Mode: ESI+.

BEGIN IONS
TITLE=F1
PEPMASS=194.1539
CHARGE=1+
67.0544 4 C5H7+
70.0650 2 C4H8N+
79.0540 2 C6H7+
81.0698 3 C6H9+
84.0443 2 C4H6NO+
91.0541 2 C7H7+
93.0697 3 C7H9+
95.0855 2 C7H11+ (loss of C5H9NO)
98.0600 3 C5H8NO+ (loss of C7H12)
194.1539 100 C12H20NO+ precursor
END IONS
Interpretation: C12H20NO+; most likely C12H19NO as [M+H]+. No structure assigned. Retention 394 s. CE 57.
Possible structures for C12H19NO [M+H]+ (probability): 1-azatricyclo[7.3.1.05,13]tridecan-2-one, O=C1CCC2CCCC3CCCN1C32, p=0.15; 4-methyl-9-azatricyclo[7.3.0.03,5]dodecan-8-one, CC1C2CCC(=O)N3CCCC3CC12, p=0.06; C=CCC1CCCC(=O)N2CCCC12, p=0.05; none of these, p=0.74

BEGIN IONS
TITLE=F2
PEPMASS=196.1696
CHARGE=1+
55.0544 5 C4H7+
67.0544 6 C5H7+
69.0699 2 C5H9+
79.0543 3 C6H7+
81.0698 5 C6H9+
84.0445 4 C4H6NO+
84.0807 1 C5H10N+
93.0698 1 C7H9+
95.0856 4 C7H11+
196.1696 100 C12H22NO+ precursor
END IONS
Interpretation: Ion formula C12H22NO+; adduct and structure open. Retention 396 s. CE 57.

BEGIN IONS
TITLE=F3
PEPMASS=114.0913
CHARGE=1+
55.0540 3 C4H7+ (loss of C2H5NO)
68.0493 4 C4H6N+ (loss of C2H6O)
69.0698 9 C5H9+ (loss of CH3NO)
72.0807 4 C4H10N+ (loss of C2H2O)
79.0543 8 C6H7+ (loss of H2O + NH3)
96.0806 7 C6H10N+ (loss of H2O)
114.0913 100 C6H12NO+ precursor
END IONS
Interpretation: Ion formula C6H12NO+; adduct and structure open. Retention 396 s. CE 57.

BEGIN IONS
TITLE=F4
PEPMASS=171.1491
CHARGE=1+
55.0545 35 C4H7+
72.0444 100 C3H6NO+ (loss of C6H13N)
83.0855 19 C6H11+ (loss of C3H8N2O)
89.0708 63 C3H9N2O+ (loss of C6H10)
101.9386 9
171.1498 97 C9H19N2O+ precursor
END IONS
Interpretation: C9H19N2O+; most likely C9H18N2O as [M+H]+. No structure assigned. Retention 397 s. CE 57.
Possible structures for C9H18N2O [M+H]+ (probability): 3-Cyclohexyl-1,1-dimethylurea, CN(C)C(=O)NC1CCCCC1, p=0.26; none of these, p=0.74

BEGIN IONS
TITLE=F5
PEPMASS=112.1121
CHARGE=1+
55.0543 9 C4H7+ (loss of C3H7N)
67.0542 25 C5H7+ (loss of C2H7N)
83.9809 7
95.0856 71 C7H11+ (loss of NH3)
112.1120 100 C7H14N+ precursor
END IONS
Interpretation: Ion formula C7H14N+; adduct and structure open. Retention 397 s. CE 57.

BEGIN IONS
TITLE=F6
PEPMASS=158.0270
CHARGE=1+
51.0232 14 C4H3+
53.0388 49 C4H5+
77.0386 20 C6H5+ phenyl
81.0335 5 C5H5O+ (loss of CH3NOS)
95.0491 100 C6H7O+ (loss of HNOS)
105.0448 42
141.0004 41 C6H5O2S+ (loss of NH3)
END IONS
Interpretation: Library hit: Benzenesulfonamide; C6H7NO2S; [M+H]+; N=S(=O)(O)c1ccccc1. Stereochemistry is not determined. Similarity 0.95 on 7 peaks. Retention 398 s. CE 57.

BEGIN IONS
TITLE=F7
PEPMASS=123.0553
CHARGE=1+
53.0388 4 C4H5+ (loss of C2H2N2O)
78.0340 3 C5H4N+ (loss of CH3NO)
80.0495 38 C5H6N+ (loss of HNCO)
96.0443 12 C5H6NO+ (loss of HCN)
123.0552 100 C6H7N2O+ precursor
END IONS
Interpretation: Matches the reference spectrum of Nicotinamide. Formula C6H6N2O, ion [M+H]+, structure N=C(O)c1cccnc1. Regioisomers cannot be ruled out by MS2. Class: Organoheterocyclic compounds / Pyridines and derivatives. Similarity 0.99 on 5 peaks. Retention 398 s. CE 57.

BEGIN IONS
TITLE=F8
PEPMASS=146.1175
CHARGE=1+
58.0653 12 C3H8N+ (loss of C4H8O2)
85.8687 7
86.0965 100 C5H12N+ (loss of C2H4O2)
146.1172 24 C7H16NO2+ precursor
END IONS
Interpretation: Ion formula C7H16NO2+; adduct and structure open. Class: Carboxylic acids and derivatives. Retention 398 s. CE 57.

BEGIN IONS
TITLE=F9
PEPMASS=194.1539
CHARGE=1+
67.0543 4 C5H7+
70.0653 4 C4H8N+
79.0542 3 C6H7+
81.0699 4 C6H9+
84.0445 2 C4H6NO+
84.0808 2 C5H10N+
93.0698 2 C7H9+
95.0855 2 C7H11+ (loss of C5H9NO)
98.0601 3 C5H8NO+ (loss of C7H12)
194.1539 100 C12H20NO+ precursor
END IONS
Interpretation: C12H20NO+; most likely C12H19NO as [M+H]+. No structure assigned. Retention 399 s. CE 57.
Possible structures for C12H19NO [M+H]+ (probability): 1-azatricyclo[7.3.1.05,13]tridecan-2-one, O=C1CCC2CCCC3CCCN1C32, p=0.15; 4-methyl-9-azatricyclo[7.3.0.03,5]dodecan-8-one, CC1C2CCC(=O)N3CCCC3CC12, p=0.06; C=CCC1CCCC(=O)N2CCCC12, p=0.05; none of these, p=0.74

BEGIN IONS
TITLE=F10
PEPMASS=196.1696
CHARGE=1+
55.0545 5 C4H7+
67.0543 5 C5H7+
69.0700 2 C5H9+
70.0651 1 C4H8N+
79.0542 2 C6H7+
81.0699 5 C6H9+
84.0445 3 C4H6NO+
91.0541 1 C7H7+
95.0856 4 C7H11+
196.1696 100 C12H22NO+ precursor
END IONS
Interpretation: C12H22NO+; most likely C12H21NO as [M+H]+. No structure assigned. Retention 400 s. CE 57.
Possible structures for C12H21NO [M+H]+ (probability): 5-[(E)-oct-1-enyl]pyrrolidin-2-one, CCCCCCC=CC1CCC(=O)N1, p=0.16; none of these, p=0.84

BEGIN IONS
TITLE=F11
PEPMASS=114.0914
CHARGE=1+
64.8859 5
69.0701 12 C5H9+ (loss of CH3NO)
79.0543 14 C6H7+ (loss of H2O + NH3)
79.9201 4
96.0812 6 C6H10N+ (loss of H2O)
114.0914 100 C6H12NO+ precursor
END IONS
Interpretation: Ion formula C6H12NO+; adduct and structure open. Retention 401 s. CE 57.

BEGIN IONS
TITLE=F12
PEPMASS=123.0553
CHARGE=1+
53.0388 4 C4H5+ (loss of C2H2N2O)
78.0338 3 C5H4N+ (loss of CH3NO)
80.0495 39 C5H6N+ (loss of HNCO)
95.9016 2
96.0444 12 C5H6NO+ (loss of HCN)
106.0284 2 C6H4NO+ (loss of NH3)
123.0553 100 C6H7N2O+ precursor
END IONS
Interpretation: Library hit: Nicotinamide; C6H6N2O; [M+H]+; n1cccc(C(=N)O)c1. Compound class: Organoheterocyclic compounds / Pyridines and derivatives. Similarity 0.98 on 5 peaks. Retention 402 s. CE 57.

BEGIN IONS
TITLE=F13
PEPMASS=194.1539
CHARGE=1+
55.0546 2 C4H7+
67.0543 3 C5H7+
70.0652 4 C4H8N+
79.0542 3 C6H7+
81.0699 3 C6H9+
84.0445 2 C4H6NO+
91.0542 2 C7H7+
93.0699 2 C7H9+
98.0598 3 C5H8NO+ (loss of C7H12)
194.1539 100 C12H20NO+ precursor
END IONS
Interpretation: C12H20NO+; most likely C12H19NO as [M+H]+. No structure assigned. Retention 403 s. CE 57.
Possible structures for C12H19NO [M+H]+ (probability): 1-azatricyclo[7.3.1.05,13]tridecan-2-one, O=C1CCC2CCCC3CCCN1C32, p=0.15; 4-methyl-9-azatricyclo[7.3.0.03,5]dodecan-8-one, CC1C2CCC(=O)N3CCCC3CC12, p=0.06; C=CCC1CCCC(=O)N2CCCC12, p=0.05; none of these, p=0.74

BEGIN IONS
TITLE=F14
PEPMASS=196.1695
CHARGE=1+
55.0544 5 C4H7+
67.0543 5 C5H7+
69.0700 2 C5H9+
79.0543 2 C6H7+
81.0699 4 C6H9+
83.0853 1 C6H11+
84.0443 3 C4H6NO+
93.0698 1 C7H9+
95.0855 4 C7H11+
196.1695 100 C12H22NO+ precursor
END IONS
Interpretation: C12H22NO+; most likely C12H21NO as [M+H]+. No structure assigned. Retention 404 s. CE 57.
Possible structures for C12H21NO [M+H]+ (probability): 5-[(E)-oct-1-enyl]pyrrolidin-2-one, CCCCCCC=CC1CCC(=O)N1, p=0.16; none of these, p=0.84

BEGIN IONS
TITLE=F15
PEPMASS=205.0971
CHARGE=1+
91.0542 22 C7H7+
115.0542 21 C9H7+ (loss of C2H6N2O2)
117.0574 11 C8H7N+•
118.0651 38 C8H8N+ (loss of C3H5NO2)
132.0811 10 C9H10N+ (loss of C2H3NO2)
143.0731 10 C10H9N+•
144.0807 14 C10H10N+ (loss of CH3NO2)
146.0601 52 C9H8NO+ (loss of C2H5NO)
159.0919 6 C10H11N2+ tryptophan immonium
188.0705 100 C11H10NO2+ (loss of NH3)
END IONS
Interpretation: C11H12N2O2, seen as [M+H]+. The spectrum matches Tryptophan, NC(Cc1c[nH]c2ccccc12)C(=O)O (MSI level 2). Belongs to Indoles and derivatives. Retention 405 s. CE 57.

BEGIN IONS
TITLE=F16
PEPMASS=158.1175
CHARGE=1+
51.0232 15 C4H3+
53.0388 47 C4H5+
77.0386 20 C6H5+ (loss of C2H11NO2)
81.0336 5 C5H5O+ (loss of C3H11NO)
95.0491 100 C6H7O+ (loss of C2H9NO)
105.0448 40
141.0005 47
158.1175 15 C8H16NO2+ precursor
END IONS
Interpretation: Ion formula C8H16NO2+; adduct and structure open. Retention 405 s. CE 57.

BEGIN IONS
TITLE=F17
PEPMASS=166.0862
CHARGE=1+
79.0542 4 C6H7+ (loss of C3H5NO2)
95.0491 4
103.0542 23 C8H7+ (loss of CH5NO2)
120.0808 100 C8H10N+ (loss of CH2O2)
166.0865 5 C9H12NO2+ precursor
END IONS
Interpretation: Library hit: Phenylalanine; C9H11NO2; [M+H]+; NC(Cc1ccccc1)C(=O)O. Belongs to Organic acids and derivatives / Carboxylic acids and derivatives. Retention 406 s. CE 57.

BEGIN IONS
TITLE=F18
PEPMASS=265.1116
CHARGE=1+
54.0340 10 C3H4N+
57.0110 9
66.9146 11
81.0447 21 C4H5N2+
122.0714 100 C6H8N3+
144.0480 33 C6H10NOS+
165.8732 11
END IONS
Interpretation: Ion formula C12H17N4OS+; adduct and structure open. Class: Diazines. Retention 407 s. CE 57.

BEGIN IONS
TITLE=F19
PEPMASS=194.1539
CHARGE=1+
67.0541 4 C5H7+
70.0649 3 C4H8N+
79.0541 3 C6H7+
81.0699 2 C6H9+
93.0696 3 C7H9+
95.0854 2 C7H11+ (loss of C5H9NO)
98.0599 2 C5H8NO+ (loss of C7H12)
135.0442 2
152.0946 2
194.1538 100 C12H20NO+ precursor
END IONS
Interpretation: C12H20NO+; most likely C12H19NO as [M+H]+. No structure assigned. Retention 408 s. CE 57.
Possible structures for C12H19NO [M+H]+ (probability): 1-azatricyclo[7.3.1.05,13]tridecan-2-one, O=C1CCC2CCCC3CCCN1C32, p=0.16; none of these, p=0.84

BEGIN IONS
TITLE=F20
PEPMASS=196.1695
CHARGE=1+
55.0545 6 C4H7+
67.0543 6 C5H7+
69.0701 2 C5H9+
70.0651 2 C4H8N+
79.0542 2 C6H7+
81.0699 5 C6H9+
83.0855 1 C6H11+
84.0445 4 C4H6NO+
95.0856 5 C7H11+
196.1695 100 C12H22NO+ precursor
END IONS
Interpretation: C12H22NO+; most likely C12H21NO as [M+H]+. No structure assigned. Retention 409 s. CE 57.
Possible structures for C12H21NO [M+H]+ (probability): 5-[(E)-oct-1-enyl]pyrrolidin-2-one, CCCCCCC=CC1CCC(=O)N1, p=0.16; none of these, p=0.84

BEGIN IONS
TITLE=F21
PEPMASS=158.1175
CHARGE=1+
51.0232 16 C4H3+
53.0388 47 C4H5+
77.0386 19 C6H5+ (loss of C2H11NO2)
81.0335 5 C5H5O+ (loss of C3H11NO)
95.0492 100 C6H7O+ (loss of C2H9NO)
105.0448 43
141.0005 53
158.1176 24 C8H16NO2+ precursor
END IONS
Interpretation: Ion formula C8H16NO2+; adduct and structure open. Retention 409 s. CE 57.

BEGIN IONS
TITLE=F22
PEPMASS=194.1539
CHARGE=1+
67.0541 3 C5H7+
70.0650 4 C4H8N+
79.0542 3 C6H7+
81.0700 4 C6H9+
91.0542 3 C7H7+
93.0701 3 C7H9+
98.0600 3 C5H8NO+ (loss of C7H12)
107.0490 4 C7H7O+ (loss of C5H13N)
135.0444 3
194.1540 100 C12H20NO+ precursor
END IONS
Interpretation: C12H20NO+; most likely C12H19NO as [M+H]+. No structure assigned. Retention 412 s. CE 57.
Possible structures for C12H19NO [M+H]+ (probability): 1-azatricyclo[7.3.1.05,13]tridecan-2-one, O=C1CCC2CCCC3CCCN1C32, p=0.16; none of these, p=0.84

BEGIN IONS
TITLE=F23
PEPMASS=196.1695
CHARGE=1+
55.0545 6 C4H7+
67.0543 6 C5H7+
69.0700 2 C5H9+
70.0651 1 C4H8N+
79.0544 2 C6H7+
81.0700 5 C6H9+
84.0444 4 C4H6NO+
91.0543 1 C7H7+
95.0857 4 C7H11+
196.1696 100 C12H22NO+ precursor
END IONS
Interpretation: C12H22NO+; most likely C12H21NO as [M+H]+. No structure assigned. Retention 413 s. CE 57.
Possible structures for C12H21NO [M+H]+ (probability): 5-[(E)-oct-1-enyl]pyrrolidin-2-one, CCCCCCC=CC1CCC(=O)N1, p=0.17; none of these, p=0.83

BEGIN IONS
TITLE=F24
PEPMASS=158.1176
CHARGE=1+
51.0233 16 C4H3+
53.0389 52 C4H5+
77.0387 21 C6H5+ (loss of C2H11NO2)
81.0338 7 C5H5O+ (loss of C3H11NO)
95.0492 100 C6H7O+ (loss of C2H9NO)
105.0448 44
141.0005 46
158.1177 61 C8H16NO2+ precursor
END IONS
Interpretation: Ion formula C8H16NO2+; adduct and structure open. Retention 414 s. CE 57.

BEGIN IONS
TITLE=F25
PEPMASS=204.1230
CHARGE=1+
57.0337 4 C3H5O+
60.0810 12 C3H10N+ protonated trimethylamine
85.0285 100 C4H5O2+ acylcarnitine marker
144.1023 5 C7H14NO2+ (loss of C2H4O2)
145.0493 5 C6H9O4+ (loss of C3H9N)
204.1228 27 C9H18NO4+ precursor
END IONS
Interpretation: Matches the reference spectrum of Acetylcarnitine. Formula C9H17NO4, ion [M+H]+, structure CC(=O)OC(CC(=O)[O-])C[N+](C)(C)C. (Lipids and lipid-like molecules > Fatty Acyls). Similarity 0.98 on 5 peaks. Retention 415 s. CE 57.

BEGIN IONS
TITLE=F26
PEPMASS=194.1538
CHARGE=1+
67.0545 3 C5H7+
70.0652 3 C4H8N+
79.0545 2 C6H7+
81.0700 3 C6H9+
84.0447 2 C4H6NO+
84.0808 2 C5H10N+
91.0541 2 C7H7+
93.0702 2 C7H9+
98.0600 3 C5H8NO+ (loss of C7H12)
194.1539 100 C12H20NO+ precursor
END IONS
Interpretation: C12H20NO+; most likely C12H19NO as [M+H]+. No structure assigned. Retention 417 s. CE 57.
Possible structures for C12H19NO [M+H]+ (probability): 1-azatricyclo[7.3.1.05,13]tridecan-2-one, O=C1CCC2CCCC3CCCN1C32, p=0.15; 4-methyl-9-azatricyclo[7.3.0.03,5]dodecan-8-one, CC1C2CCC(=O)N3CCCC3CC12, p=0.06; C=CCC1CCCC(=O)N2CCCC12, p=0.05; none of these, p=0.74

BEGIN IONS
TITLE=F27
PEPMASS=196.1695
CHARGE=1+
55.0545 6 C4H7+
67.0543 5 C5H7+
69.0699 2 C5H9+
70.0652 1 C4H8N+
79.0542 3 C6H7+
81.0699 5 C6H9+
84.0445 4 C4H6NO+
93.0699 2 C7H9+
95.0855 4 C7H11+
196.1695 100 C12H22NO+ precursor
END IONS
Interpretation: C12H22NO+; most likely C12H21NO as [M+H]+. No structure assigned. Retention 417 s. CE 57.
Possible structures for C12H21NO [M+H]+ (probability): 5-[(E)-oct-1-enyl]pyrrolidin-2-one, CCCCCCC=CC1CCC(=O)N1, p=0.16; none of these, p=0.84

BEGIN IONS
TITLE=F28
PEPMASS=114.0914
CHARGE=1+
55.0544 9 C4H7+ (loss of C2H5NO)
69.0703 9 C5H9+ (loss of CH3NO)
72.0806 5 C4H10N+ (loss of C2H2O)
79.0544 10 C6H7+ (loss of H2O + NH3)
96.0807 7 C6H10N+ (loss of H2O)
114.0913 100 C6H12NO+ precursor
END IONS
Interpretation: Ion formula C6H12NO+; adduct and structure open. Retention 418 s. CE 57.

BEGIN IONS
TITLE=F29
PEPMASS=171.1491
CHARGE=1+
55.0545 32 C4H7+
70.0978 7
72.0444 94 C3H6NO+ (loss of C6H13N)
83.0858 23 C6H11+ (loss of C3H8N2O)
86.1152 8
89.0710 75 C3H9N2O+ (loss of C6H10)
129.0661 9
171.1491 100 C9H19N2O+ precursor
END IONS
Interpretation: C9H19N2O+; most likely C9H18N2O as [M+H]+. No structure assigned. Retention 419 s. CE 57.
Possible structures for C9H18N2O [M+H]+ (probability): 3-Cyclohexyl-1,1-dimethylurea, CN(C)C(=O)NC1CCCCC1, p=0.28; none of these, p=0.72

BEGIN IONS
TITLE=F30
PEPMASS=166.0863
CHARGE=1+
83.9823 7
100.9591 6
103.0544 27 C8H7+ (loss of CH5NO2)
120.0809 100 C8H10N+ (loss of CH2O2)
125.0342 7
166.0869 20 C9H12NO2+ precursor
END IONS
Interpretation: C9H12NO2+; most likely C9H11NO2 as [M+H]+. No structure assigned. Retention 419 s. CE 57.
Possible structures for C9H11NO2 [M+H]+ (probability): Phenylalanine, NC(Cc1ccccc1)C(=O)O, p=0.32; none of these, p=0.68

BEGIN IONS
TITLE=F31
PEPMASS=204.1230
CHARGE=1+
60.0810 13 C3H10N+ protonated trimethylamine
85.0285 100 C4H5O2+ acylcarnitine marker
145.0495 11 C6H9O4+ (loss of C3H9N)
204.1231 50 C9H18NO4+ precursor
END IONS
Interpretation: Neutral formula C9H17NO4 ([M+H]+); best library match Acetylcarnitine, SMILES O=C(C)OC(CC(=O)[O-])C[N+](C)(C)C. Regioisomers cannot be ruled out by MS2. Belongs to Lipids and lipid-like molecules / Fatty Acyls. Retention 420 s. CE 57.

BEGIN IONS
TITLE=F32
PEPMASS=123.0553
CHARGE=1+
53.0388 4 C4H5+ (loss of C2H2N2O)
78.0338 2 C5H4N+ (loss of CH3NO)
80.0495 35 C5H6N+ (loss of HNCO)
96.0445 10 C5H6NO+ (loss of HCN)
106.0288 2 C6H4NO+ (loss of NH3)
123.0553 100 C6H7N2O+ precursor
END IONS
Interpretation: Putatively Nicotinamide (C6H6N2O, [M+H]+): N=C(O)c1cccnc1. (Organoheterocyclic compounds > Pyridines and derivatives). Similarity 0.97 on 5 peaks. Retention 420 s. CE 57.

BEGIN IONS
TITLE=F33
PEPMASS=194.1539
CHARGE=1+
56.0497 1 C3H6N+
67.0543 3 C5H7+
70.0652 3 C4H8N+
79.0543 2 C6H7+
81.0698 2 C6H9+
84.0444 2 C4H6NO+
84.0808 1 C5H10N+
93.0701 2 C7H9+
98.0602 3 C5H8NO+ (loss of C7H12)
194.1539 100 C12H20NO+ precursor
END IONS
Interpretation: C12H20NO+; most likely C12H19NO as [M+H]+. No structure assigned. Retention 421 s. CE 57.
Possible structures for C12H19NO [M+H]+ (probability): 1-azatricyclo[7.3.1.05,13]tridecan-2-one, O=C1CCC2CCCC3CCCN1C32, p=0.15; 4-methyl-9-azatricyclo[7.3.0.03,5]dodecan-8-one, CC1C2CCC(=O)N3CCCC3CC12, p=0.06; C=CCC1CCCC(=O)N2CCCC12, p=0.05; none of these, p=0.74

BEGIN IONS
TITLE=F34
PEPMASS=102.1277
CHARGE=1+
57.9118 4
58.0653 13 C3H8N+ (loss of C3H8)
60.0809 4 C3H10N+ (loss of C3H6)
74.0965 12 C4H12N+ (loss of C2H4)
102.1278 100 C6H16N+ precursor
END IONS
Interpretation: C6H16N+; most likely C6H15N as [M+H]+. No structure assigned. Class: Organonitrogen compounds. Retention 421 s. CE 57.
Possible structures for C6H15N [M+H]+ (probability): Triethylamine, CCN(CC)CC, p=0.35; hexylamine, CCCCCCN, p=0.19; 1,3-Dimethylbutylamine, CC(C)CC(C)N, p=0.07; Dipropylamine, CCCNCCC, p=0.03; N-ethyl-N-methylpropan-2-amine, CCN(C)C(C)C, p=0.03; none of these, p=0.33

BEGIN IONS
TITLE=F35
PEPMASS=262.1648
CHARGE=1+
57.0337 8 C3H5O+
60.0810 11 C3H10N+
85.0284 100 C4H5O2+
101.0599 4 C5H9O2+
103.0386 9 C4H7O3+
203.0909 10 C9H15O5+ (loss of C3H9N)
262.1648 83 C12H24NO5+ precursor
END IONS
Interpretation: Level 3: CAR 5:0;O | C12H23NO5 | [M+H]+. Retention 421 s. CE 57.

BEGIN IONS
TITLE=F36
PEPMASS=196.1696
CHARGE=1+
55.0545 7 C4H7+
67.0544 7 C5H7+
69.0699 2 C5H9+
79.0542 3 C6H7+
81.0699 5 C6H9+
84.0443 4 C4H6NO+
91.0542 1 C7H7+
93.0700 2 C7H9+
95.0854 4 C7H11+
196.1696 100 C12H22NO+ precursor
END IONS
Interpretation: C12H22NO+; most likely C12H21NO as [M+H]+. No structure assigned. Retention 422 s. CE 57.
Possible structures for C12H21NO [M+H]+ (probability): 5-[(E)-oct-1-enyl]pyrrolidin-2-one, CCCCCCC=CC1CCC(=O)N1, p=0.16; none of these, p=0.84

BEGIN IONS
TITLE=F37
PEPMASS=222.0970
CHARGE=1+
56.0499 39 C3H6N+
70.0652 47 C4H8N+
70.9421 38
84.0447 89 C4H6NO+
96.0458 44
126.0550 100 C6H8NO2+ (loss of C2H8O4)
144.0655 59 C6H10NO3+ (loss of C2H6O3)
204.0863 73 C8H14NO5+ (loss of H2O)
END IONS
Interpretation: C8H16NO6+; most likely C8H15NO6 as [M+H]+. No structure assigned. Class: Organooxygen compounds. Retention 423 s. CE 57.
Possible structures for C8H15NO6 [M+H]+ (probability): N-Acetyl-D-Mannosamine, CC(=O)NC(C=O)C(O)C(O)C(O)CO, p=0.09; N-acetylglucosamine, CC(=O)NC1C(O)OC(CO)C(O)C1O, p=0.07; none of these, p=0.84

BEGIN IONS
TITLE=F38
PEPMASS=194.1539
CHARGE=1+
67.0543 3 C5H7+
70.0650 3 C4H8N+
79.0541 3 C6H7+
81.0699 4 C6H9+
84.0443 2 C4H6NO+
84.0805 2 C5H10N+
93.0698 2 C7H9+
95.0853 2 C7H11+ (loss of C5H9NO)
98.0599 3 C5H8NO+ (loss of C7H12)
194.1538 100 C12H20NO+ precursor
END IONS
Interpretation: C12H20NO+; most likely C12H19NO as [M+H]+. No structure assigned. Retention 425 s. CE 57.
Possible structures for C12H19NO [M+H]+ (probability): 1-azatricyclo[7.3.1.05,13]tridecan-2-one, O=C1CCC2CCCC3CCCN1C32, p=0.15; 4-methyl-9-azatricyclo[7.3.0.03,5]dodecan-8-one, CC1C2CCC(=O)N3CCCC3CC12, p=0.06; C=CCC1CCCC(=O)N2CCCC12, p=0.05; none of these, p=0.74

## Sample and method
Organism or sample type: Homo sapiens; Rickettsia parkeri
MS platform: Thermo Q Exactive HF hybrid Orbitrap
Sample: material: A549 cells; treatment: Rickettsia parkeri infection; time: 4 days; strain: A549; genotype: Rickettsia parkeri & human
Study: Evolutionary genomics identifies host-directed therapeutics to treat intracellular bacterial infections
